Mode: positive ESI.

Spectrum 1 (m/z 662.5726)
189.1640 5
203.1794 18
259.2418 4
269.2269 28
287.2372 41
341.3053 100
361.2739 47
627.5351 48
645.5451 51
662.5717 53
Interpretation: DG 18:0_20:4, C41H72O5, [M+NH4]+; diacylglycerol by its class-specific fragments. Eluted at 8.0 min.
Fragment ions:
189.1640 C14H21+
203.1794 C15H23+
259.2418 C19H31+
269.2269 C20H29+
287.2372 C20H31O+
341.3053 C21H41O3+
361.2739 C23H37O3+
627.5351 C41H71O4+ (loss of H2O + NH3)
645.5451 C41H73O5+ (loss of NH3)
662.5717 C41H76NO5+ (precursor)

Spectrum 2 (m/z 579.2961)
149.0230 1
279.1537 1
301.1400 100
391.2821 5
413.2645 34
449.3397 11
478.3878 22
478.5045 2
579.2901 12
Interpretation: The ion is C32H44NaO8+. (p = 0.98). Eluted at 8.1 min.
Fragment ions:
301.1400 C16H22NaO4+
413.2645 C24H38NaO4+
579.2901 C32H44NaO8+ (precursor)

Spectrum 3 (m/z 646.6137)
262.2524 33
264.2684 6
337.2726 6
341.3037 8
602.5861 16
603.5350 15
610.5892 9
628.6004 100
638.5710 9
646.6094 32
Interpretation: C42H80NO3+; most likely C42H79NO3 as [M+H]+. No structure assigned. Class: Sphingolipids. (p = 0.95). Eluted at 8.1 min.
Fragment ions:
262.2524 C18H32N+
264.2684 C18H34N+
337.2726 C21H37O3+
341.3037 C21H41O3+
602.5861 C40H76NO2+ (loss of C2H4O)
610.5892 C42H76NO+ (loss of 2 H2O)
628.6004 C42H78NO2+ (loss of H2O)
646.6094 C42H80NO3+ (precursor)

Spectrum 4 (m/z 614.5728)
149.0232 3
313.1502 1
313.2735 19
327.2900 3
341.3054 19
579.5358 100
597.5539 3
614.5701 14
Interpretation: Best ion formula, uncertain: C37H76NO5+. Eluted at 8.4 min.
Fragment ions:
313.2735 C19H37O3+
341.3054 C21H41O3+
579.5358 C37H71O4+ (loss of H2O + NH3)
614.5701 C37H76NO5+ (precursor)

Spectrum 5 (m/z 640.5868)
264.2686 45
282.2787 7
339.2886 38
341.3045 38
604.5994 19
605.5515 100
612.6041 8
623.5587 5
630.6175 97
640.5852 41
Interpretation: The ion is C39H78NO5+. (p = 1.00). Eluted at 8.4 min.
Fragment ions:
264.2686 C18H34N+
282.2787 C18H36NO+
339.2886 C21H39O3+
341.3045 C21H41O3+
605.5515 C39H73O4+ (loss of H2O + NH3)
623.5587 C39H75O5+ (loss of NH3)
640.5852 C39H78NO5+ (precursor)

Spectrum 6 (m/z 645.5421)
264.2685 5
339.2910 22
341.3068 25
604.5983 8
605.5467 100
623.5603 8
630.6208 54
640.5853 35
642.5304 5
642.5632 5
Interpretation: C39H74NaO5+; most likely C39H74O5 as [M+Na]+. No structure assigned. (p = 0.98). Eluted at 8.4 min.
Fragment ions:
339.2910 C21H39O3+
341.3068 C21H41O3+

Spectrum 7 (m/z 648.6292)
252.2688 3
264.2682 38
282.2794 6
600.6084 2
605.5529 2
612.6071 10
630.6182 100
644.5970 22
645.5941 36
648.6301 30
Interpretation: Level 3: Cer 18:1;O2/24:1 | C42H81NO3 | [M+H]+. Eluted at 8.4 min.
Fragment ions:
264.2682 C18H34N+
282.2794 C18H36NO+
612.6071 C42H78NO+ (loss of 2 H2O)
630.6182 C42H80NO2+ (loss of H2O)
648.6301 C42H82NO3+ (precursor)

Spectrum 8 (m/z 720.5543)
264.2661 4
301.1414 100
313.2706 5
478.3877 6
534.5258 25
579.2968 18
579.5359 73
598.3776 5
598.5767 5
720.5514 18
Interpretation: Fragments are those of a phosphatidylethanolamine. Mass fits PE 34:0, C39H78NO8P, as [M+H]+. Eluted at 8.5 min.
Fragment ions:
301.1414 C11H26O7P+
534.5258 C35H68NO2+
579.5359 C37H71O4+
598.5767 C37H76NO4+
720.5514 C39H79NO8P+ (precursor)

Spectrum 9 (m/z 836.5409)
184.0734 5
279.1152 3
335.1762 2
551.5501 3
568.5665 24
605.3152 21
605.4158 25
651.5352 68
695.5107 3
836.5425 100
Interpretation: [M+H]+ of PS 40:6, C46H78NO10P (rule-based lipid annotation). Eluted at 8.6 min.
Fragment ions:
568.5665 C36H74NO3+
605.4158 C32H62O8P+
836.5425 C46H79NO10P+ (precursor)

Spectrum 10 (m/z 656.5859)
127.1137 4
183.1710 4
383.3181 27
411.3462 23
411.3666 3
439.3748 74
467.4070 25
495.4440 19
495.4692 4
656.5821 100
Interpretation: triacylglycerol; TG 36:0; C39H74O6; [M+NH4]+. Eluted at 8.6 min.
Fragment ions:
411.3462 C25H47O4+
467.4070 C29H55O4+
656.5821 C39H78NO6+ (precursor)

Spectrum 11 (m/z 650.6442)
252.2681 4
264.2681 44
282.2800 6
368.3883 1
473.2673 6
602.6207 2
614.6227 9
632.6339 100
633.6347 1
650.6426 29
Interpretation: Lipid: Cer 18:1;O2/24:0 (C42H83NO3, [M+H]+). Eluted at 8.9 min.
Fragment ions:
264.2681 C18H34N+
282.2800 C18H36NO+
614.6227 C42H80NO+ (loss of 2 H2O)
632.6339 C42H82NO2+ (loss of H2O)
650.6426 C42H84NO3+ (precursor)

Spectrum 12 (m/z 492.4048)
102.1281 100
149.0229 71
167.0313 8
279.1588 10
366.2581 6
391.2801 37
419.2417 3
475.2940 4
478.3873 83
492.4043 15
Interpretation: The ion is C30H54NO4+. (p = 0.93). Eluted at 9.0 min.
Fragment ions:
102.1281 C6H16N+
149.0229 C8H5O3+
279.1588 C16H23O4+
478.3873 C29H52NO4+ (loss of CH2)
492.4043 C30H54NO4+ (precursor)

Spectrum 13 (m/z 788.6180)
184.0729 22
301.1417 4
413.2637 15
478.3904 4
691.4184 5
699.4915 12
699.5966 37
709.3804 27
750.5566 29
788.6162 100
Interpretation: [M+H]+ of PC 36:1, C44H86NO8P (rule-based lipid annotation). Sum composition; the individual chains are not resolved. Eluted at 9.0 min.
Fragment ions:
184.0729 C5H15NO4P+
478.3904 C29H52NO4+
788.6162 C44H87NO8P+ (precursor)

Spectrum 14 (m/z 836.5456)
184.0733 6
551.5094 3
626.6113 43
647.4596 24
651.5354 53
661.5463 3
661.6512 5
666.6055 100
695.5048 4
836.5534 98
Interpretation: Fragments are those of a phosphatidylserine. Mass fits PS 40:6, C46H78NO10P, as [M+H]+. Eluted at 9.0 min.

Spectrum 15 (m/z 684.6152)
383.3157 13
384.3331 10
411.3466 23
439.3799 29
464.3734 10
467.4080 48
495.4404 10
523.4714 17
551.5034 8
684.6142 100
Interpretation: Lipid: TG 38:0 (C41H78O6, [M+NH4]+). Eluted at 9.1 min.
Fragment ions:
383.3157 C23H43O4+
411.3466 C25H47O4+
439.3799 C27H51O4+
467.4080 C29H55O4+
495.4404 C31H59O4+
523.4714 C33H63O4+
551.5034 C35H67O4+
684.6142 C41H82NO6+ (precursor)

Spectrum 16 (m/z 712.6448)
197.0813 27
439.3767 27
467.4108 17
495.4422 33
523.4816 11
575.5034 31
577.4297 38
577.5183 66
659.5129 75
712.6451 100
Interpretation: Lipid: TG 40:0 (C43H82O6, [M+NH4]+). Eluted at 9.4 min.
Fragment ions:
197.0813 C10H13O4+
439.3767 C27H51O4+
467.4108 C29H55O4+
495.4422 C31H59O4+
712.6451 C43H86NO6+ (precursor)

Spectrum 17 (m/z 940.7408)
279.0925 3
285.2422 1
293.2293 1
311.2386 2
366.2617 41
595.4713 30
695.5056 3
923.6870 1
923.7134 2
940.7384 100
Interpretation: The ion is C61H98NO6+. Class: Glycerolipids. (p = 1.00). Eluted at 9.7 min.
Fragment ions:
366.2617 C21H36NO4+
595.4713 C39H63O4+
695.5056 C47H67O4+
923.7134 C61H95O6+ (loss of NH3)
940.7384 C61H98NO6+ (precursor)

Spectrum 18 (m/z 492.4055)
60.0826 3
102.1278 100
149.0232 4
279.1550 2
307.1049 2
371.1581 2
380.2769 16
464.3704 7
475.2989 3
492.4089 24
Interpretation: Unknown. Eluted at 9.7 min.

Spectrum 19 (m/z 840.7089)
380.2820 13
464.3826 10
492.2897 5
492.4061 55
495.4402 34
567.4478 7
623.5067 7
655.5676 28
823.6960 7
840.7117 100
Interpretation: The ion is C53H94NO6+. Class: Glycerolipids. (p = 0.93). Eluted at 9.7 min.
Fragment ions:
492.4061 C30H54NO4+
495.4402 C31H59O4+
567.4478 C33H61NO6+•
623.5067 C41H67O4+
655.5676 C43H75O4+
840.7117 C53H94NO6+ (precursor)

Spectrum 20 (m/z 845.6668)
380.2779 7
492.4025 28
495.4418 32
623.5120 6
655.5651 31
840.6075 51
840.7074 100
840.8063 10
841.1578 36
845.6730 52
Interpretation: Not annotated. Eluted at 9.8 min.

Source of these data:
Source: Mus musculus
This injection: time: 1 year old; genotype: Abca1/Abcg1 double knockout, cone specific; material: retinal tissue
Title: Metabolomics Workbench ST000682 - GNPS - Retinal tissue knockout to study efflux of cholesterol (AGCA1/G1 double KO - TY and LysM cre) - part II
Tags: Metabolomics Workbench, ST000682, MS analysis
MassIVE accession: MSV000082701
